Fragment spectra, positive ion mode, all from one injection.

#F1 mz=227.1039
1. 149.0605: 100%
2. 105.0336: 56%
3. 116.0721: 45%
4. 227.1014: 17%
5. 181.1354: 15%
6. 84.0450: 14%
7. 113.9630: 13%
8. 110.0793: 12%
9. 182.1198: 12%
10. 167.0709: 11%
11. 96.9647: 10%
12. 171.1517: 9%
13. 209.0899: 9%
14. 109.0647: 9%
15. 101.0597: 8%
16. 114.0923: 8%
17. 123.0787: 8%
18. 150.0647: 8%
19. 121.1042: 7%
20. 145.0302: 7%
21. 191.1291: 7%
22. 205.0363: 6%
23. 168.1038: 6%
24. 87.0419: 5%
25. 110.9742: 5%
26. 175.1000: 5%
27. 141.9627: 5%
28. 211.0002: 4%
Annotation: Ion formula C10H15N2O4+; adduct and structure open. Confidence 0.97. Elutes at 2.4 min.
Peak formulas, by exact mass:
- m/z 84.0450 C4H6NO+ loss of C6H9NO3
- m/z 101.0597 C5H9O2+ loss of C5H6N2O2
- m/z 105.0336 C7H5O+ loss of C3H10N2O3
- m/z 109.0647 C7H9O+ loss of C3H6N2O3
- m/z 114.0923 C6H12NO+ loss of C4H3NO3
- m/z 116.0721 C5H10NO2+ loss of C5H5NO2
- m/z 149.0605 C9H9O2+ loss of CH6N2O2
- m/z 167.0709 C9H11O3+ loss of CH4N2O
- m/z 227.1014 C10H15N2O4+ precursor

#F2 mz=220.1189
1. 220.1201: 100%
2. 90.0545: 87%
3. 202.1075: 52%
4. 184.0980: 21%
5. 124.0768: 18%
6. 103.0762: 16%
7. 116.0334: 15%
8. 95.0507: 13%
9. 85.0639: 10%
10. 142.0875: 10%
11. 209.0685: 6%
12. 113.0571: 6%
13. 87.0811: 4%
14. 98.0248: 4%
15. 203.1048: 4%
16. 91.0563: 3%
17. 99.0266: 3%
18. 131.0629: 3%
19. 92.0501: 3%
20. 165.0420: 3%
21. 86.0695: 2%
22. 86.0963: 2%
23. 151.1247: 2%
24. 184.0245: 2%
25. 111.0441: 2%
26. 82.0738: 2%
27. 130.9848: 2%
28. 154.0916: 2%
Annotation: Tentative: pantothenic acid (C9H17NO5, [M+H]+), CC(C)(CO)C(O)C(=O)NCCC(=O)O, or a close isomer. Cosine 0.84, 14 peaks. Elutes at 2.4 min.
Peak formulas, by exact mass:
- m/z 87.0811 C5H11O+ loss of C4H7NO4
- m/z 90.0545 C3H8NO2+ loss of C6H10O3
- m/z 98.0248 C4H4NO2+ loss of C5H14O3
- m/z 103.0762 C5H11O2+ loss of C4H7NO3
- m/z 124.0768 C7H10NO+ loss of C2H8O4
- m/z 142.0875 C7H12NO2+ loss of C2H6O3
- m/z 184.0980 C9H14NO3+ loss of 2 H2O
- m/z 202.1075 C9H16NO4+ loss of H2O
- m/z 220.1201 C9H18NO5+ precursor

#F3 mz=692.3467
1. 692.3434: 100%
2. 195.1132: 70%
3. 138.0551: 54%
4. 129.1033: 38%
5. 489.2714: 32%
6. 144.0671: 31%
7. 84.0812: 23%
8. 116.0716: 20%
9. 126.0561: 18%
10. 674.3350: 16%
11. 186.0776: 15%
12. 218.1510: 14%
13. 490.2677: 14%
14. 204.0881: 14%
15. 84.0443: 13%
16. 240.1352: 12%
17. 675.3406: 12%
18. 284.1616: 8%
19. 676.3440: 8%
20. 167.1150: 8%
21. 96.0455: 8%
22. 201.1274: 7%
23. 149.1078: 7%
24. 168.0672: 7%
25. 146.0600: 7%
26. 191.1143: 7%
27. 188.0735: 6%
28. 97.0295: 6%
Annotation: Likely formula C28H49N7O13 ([M+H]+, ion C28H50N7O13+). Confidence 0.91. Elutes at 2.5 min.
Peak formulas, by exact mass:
- m/z 84.0443 C4H6NO+
- m/z 84.0812 C5H10N+
- m/z 96.0455 C5H6NO+
- m/z 97.0295 C5H5O2+
- m/z 116.0716 C5H10NO2+
- m/z 126.0561 C6H8NO2+
- m/z 129.1033 C6H13N2O+
- m/z 138.0551 C7H8NO2+
- m/z 146.0600 C9H8NO+
- m/z 149.1078 C9H13N2+
- m/z 167.1150 C4H15N4O3+
- m/z 168.0672 C8H10NO3+
- m/z 191.1143 C6H15N4O3+
- m/z 195.1132 C10H15N2O2+
- m/z 201.1274 C14H17O+
- m/z 218.1510 C9H20N3O3+
- m/z 240.1352 C11H18N3O3+
- m/z 490.2677 C23H40NO10+
- m/z 674.3350 C28H48N7O12+ loss of H2O
- m/z 692.3434 C28H50N7O13+ precursor
Candidates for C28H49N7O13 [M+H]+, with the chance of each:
- CC(=O)NC1C(O)OC(CO)C(O)C1OC(C)C(=O)NC(C)C(=O)NC(CCC(=O)NC(CCCCN)C(=O)NC(C)C(=O)O)C(N)=O 0.49
- CC(=O)N(C(C)C(=O)NC(CCC(=O)NC(CCCCN)C(=O)NC(C)C(=O)O)C(N)=O)C1OC(CO)C(O)C(OC(C)C(=O)O)C1N 0.04
- something else 0.47

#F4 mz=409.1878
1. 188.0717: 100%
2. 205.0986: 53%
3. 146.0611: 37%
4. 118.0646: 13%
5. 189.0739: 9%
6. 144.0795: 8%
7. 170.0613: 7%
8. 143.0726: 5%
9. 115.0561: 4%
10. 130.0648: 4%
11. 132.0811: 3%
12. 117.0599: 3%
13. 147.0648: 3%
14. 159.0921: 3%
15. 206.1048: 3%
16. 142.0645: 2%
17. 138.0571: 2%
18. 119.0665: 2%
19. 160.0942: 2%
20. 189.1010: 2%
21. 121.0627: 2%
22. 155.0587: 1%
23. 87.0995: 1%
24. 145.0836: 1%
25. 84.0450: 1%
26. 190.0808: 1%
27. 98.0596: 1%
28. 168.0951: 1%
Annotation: Ion formula C22H25N4O4+; adduct and structure open. Confidence 0.99. Elutes at 2.5 min.
Peak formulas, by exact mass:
- m/z 118.0646 C8H8N+
- m/z 130.0648 C9H8N+
- m/z 146.0611 C9H8NO+
- m/z 170.0613 C11H8NO+
- m/z 188.0717 C11H10NO2+
- m/z 205.0986 C11H13N2O2+

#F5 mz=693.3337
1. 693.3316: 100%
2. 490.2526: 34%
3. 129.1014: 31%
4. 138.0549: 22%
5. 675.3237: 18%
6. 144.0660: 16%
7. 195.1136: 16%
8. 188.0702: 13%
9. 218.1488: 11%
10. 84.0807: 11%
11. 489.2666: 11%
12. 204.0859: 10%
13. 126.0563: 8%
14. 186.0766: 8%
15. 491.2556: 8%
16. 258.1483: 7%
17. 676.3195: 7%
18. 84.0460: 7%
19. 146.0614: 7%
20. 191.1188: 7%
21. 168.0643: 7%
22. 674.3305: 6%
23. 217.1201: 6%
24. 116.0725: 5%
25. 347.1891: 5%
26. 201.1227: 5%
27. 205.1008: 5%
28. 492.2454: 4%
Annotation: Likely formula C28H48N6O14 ([M+H]+, ion C28H49N6O14+). Confidence 0.96. Elutes at 2.5 min.
Peak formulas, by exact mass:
- m/z 84.0807 C5H10N+
- m/z 126.0563 C6H8NO2+
- m/z 138.0549 C7H8NO2+
- m/z 144.0660 C6H10NO3+
- m/z 146.0614 C9H8NO+
- m/z 186.0766 C8H12NO4+
- m/z 191.1188 C11H15N2O+
- m/z 195.1136 C10H15N2O2+
- m/z 205.1008 C16H13+
- m/z 490.2526 C20H36N5O9+
- m/z 492.2454 C22H38NO11+
- m/z 675.3237 C28H47N6O13+ loss of H2O
- m/z 693.3316 C28H49N6O14+ precursor
Candidates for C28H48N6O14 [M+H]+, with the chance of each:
- CC(=O)NC1C(O)OC(CO)C(O)C1OC(C)C(=O)NC(C)C(=O)NC(CCC(=O)NC(CCCCN)C(=O)NC(C)C(=O)O)C(=O)O 0.49
- something else 0.51

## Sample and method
Organism or sample type: Homo sapiens
Acquired on: maXis
Sample metadata: treatment: antibiotic use: <1 month; clinical group: rotavirus vaccine responder; extract: 90% ethanol; cesarean delivery: No; material: stool
Data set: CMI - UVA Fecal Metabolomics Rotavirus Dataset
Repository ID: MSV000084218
